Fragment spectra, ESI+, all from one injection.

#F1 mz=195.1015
67.055 10 C5H7+ loss of C6H8O3
72.937 7
79.054 5 C6H7+ loss of C5H8O3
81.070 17 C6H9+ loss of C5H6O3
83.049 4 C5H7O+ loss of C6H8O2
89.060 7
91.054 4 C7H7+ loss of C4H8O3
93.070 15 C7H9+ loss of C4H6O3
95.049 70 C6H7O+ loss of C5H8O2
95.086 9 C7H11+ loss of C4H4O3
107.086 9 C8H11+ loss of C3H4O3
109.959 8
113.964 48
121.028 5 C7H5O2+ loss of C4H10O
121.101 5
123.080 13 C8H11O+ loss of C3H4O2
131.974 33
133.101 6 C10H13+ loss of CH2O3
135.044 13 C8H7O2+ loss of C3H8O
135.117 9
149.060 22 C9H9O2+ loss of C2H6O
149.133 5
159.117 8
167.070 100 C9H11O3+ loss of C2H4
177.127 5
195.104 6 C11H15O3+ (precursor)
-> Ion C11H15O3+, likely [M+H]+ of C11H14O3; structure open. Estimated probability 0.94. Retention time: 4.9 min.

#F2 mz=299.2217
55.055 6 C4H7+
57.070 5 C4H9+
67.055 10 C5H7+
69.034 5 C4H5O+
69.070 8 C5H9+
71.086 18 C5H11+
79.054 4 C6H7+
81.070 13 C6H9+
83.086 8 C6H11+
91.054 5 C7H7+
93.070 9 C7H9+
95.049 5 C6H7O+
95.086 17 C7H11+
97.101 7 C7H13+
99.080 15 C6H11O+
107.086 8 C8H11+ loss of C9H20O4
109.101 12 C8H13+ loss of C9H18O4
119.086 6 C9H11+ loss of C8H20O4
121.101 6
135.080 6 C9H11O+ loss of C8H20O3
137.096 9 C9H13O+ loss of C8H18O3
147.117 5 C11H15+ loss of C6H16O4
151.112 21 C10H15O+ loss of C7H16O3
155.107 5 C9H15O2+ loss of C8H16O2
165.128 5 C11H17O+ loss of C6H14O3
263.200 50 C17H27O2+ loss of 2 H2O
281.211 100 C17H29O3+ loss of H2O
282.214 5
-> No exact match. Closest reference: FA 18:2;O ([M+H]+ 297.2424), shifted by +1.9793 (+O -CH2). Formula C17H30O4, [M+H]+. The scaffold is a hypothesis. Retention time: 4.9 min.

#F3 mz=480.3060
55.055 5 C4H7+
57.034 4 C3H5O+
57.070 5 C4H9+
67.055 6 C5H7+
69.070 14 C5H9+
81.070 11 C6H9+
83.086 11 C6H11+
93.070 4 C7H9+
95.086 12 C7H11+
97.101 8 C7H13+
107.086 7 C8H11+
109.101 8 C8H13+
121.101 9
125.096 6 C8H13O+
135.117 6 C10H15+
308.294 6 C20H38NO+ loss of C3H9O6P
339.290 100 C21H39O3+ loss of C2H8NO4P
340.293 8
-> [M+H]+ of LPE 18:1, C23H46NO7P (rule-based lipid annotation). Double-bond position and branching are not determined. Retention time: 4.9 min.

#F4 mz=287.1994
57.070 7 C4H9+
67.055 5 C5H7+
69.070 7 C5H9+
81.070 12 C6H9+
83.086 7 C6H11+
85.065 8 C5H9O+
93.070 8 C7H9+ loss of C12H18O2
95.086 13 C7H11+ loss of C12H16O2
97.065 5 C6H9O+ loss of C13H18O
107.085 9 C8H11+ loss of C11H16O2
109.101 8 C8H13+ loss of C11H14O2
116.053 11
121.101 6
123.117 5 C9H15+ loss of C10H12O2
131.085 5 C10H11+ loss of C9H16O2
147.117 7 C11H15+ loss of C8H12O2
149.096 5 C10H13O+ loss of C9H14O
171.080 40 C12H11O+ loss of C7H16O
209.132 6 C16H17+ loss of C3H10O2
213.128 65 C15H17O+ loss of C4H10O
226.134 6
227.143 53 C16H19O+ loss of C3H8O
238.252 5
251.200 6
268.264 21
269.190 30 C19H25O+ loss of H2O
269.268 5
287.200 100 C19H27O2+ (precursor)
-> Composition C19H27O2+; not identified further. Estimated probability 1.00. Retention time: 5.0 min.

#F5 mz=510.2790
55.055 6 C4H7+
57.034 6 C3H5O+
57.070 6 C4H9+
67.055 6 C5H7+
69.070 13 C5H9+
71.049 5 C4H7O+
71.086 5 C5H11+
81.070 13 C6H9+
83.086 12 C6H11+
88.039 4 C3H6NO2+
93.070 7 C7H9+
95.086 14 C7H11+
97.101 9 C7H13+
99.044 5 C5H7O2+
107.086 11 C8H11+
109.065 4 C7H9O+
109.101 9 C8H13+
121.101 11
123.080 4 C8H11O+
123.117 4 C9H15+
125.096 7 C8H13O+
127.112 5 C8H15O+
135.117 8 C10H15+
149.133 4 C11H17+
325.274 100 C20H37O3+ loss of C3H8NO6P
326.276 7
-> Composition C23H45NO9P+; not identified further. Likely class: Glycerophospholipids. Estimated probability 0.94. Retention time: 5.0 min.

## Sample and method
Organism or sample type: Homo sapiens
MS platform: Q Exactive
Preparation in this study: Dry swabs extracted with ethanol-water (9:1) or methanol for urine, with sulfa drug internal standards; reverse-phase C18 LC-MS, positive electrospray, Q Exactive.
This injection: material: vagina; extract: ethanol-water (9:1); method: C18 positive ESI, Q Exactive; clinical group: healthy
Title: Amerindians UrbanizationGradient
Keywords: feces, urine, skin, urban
MassIVE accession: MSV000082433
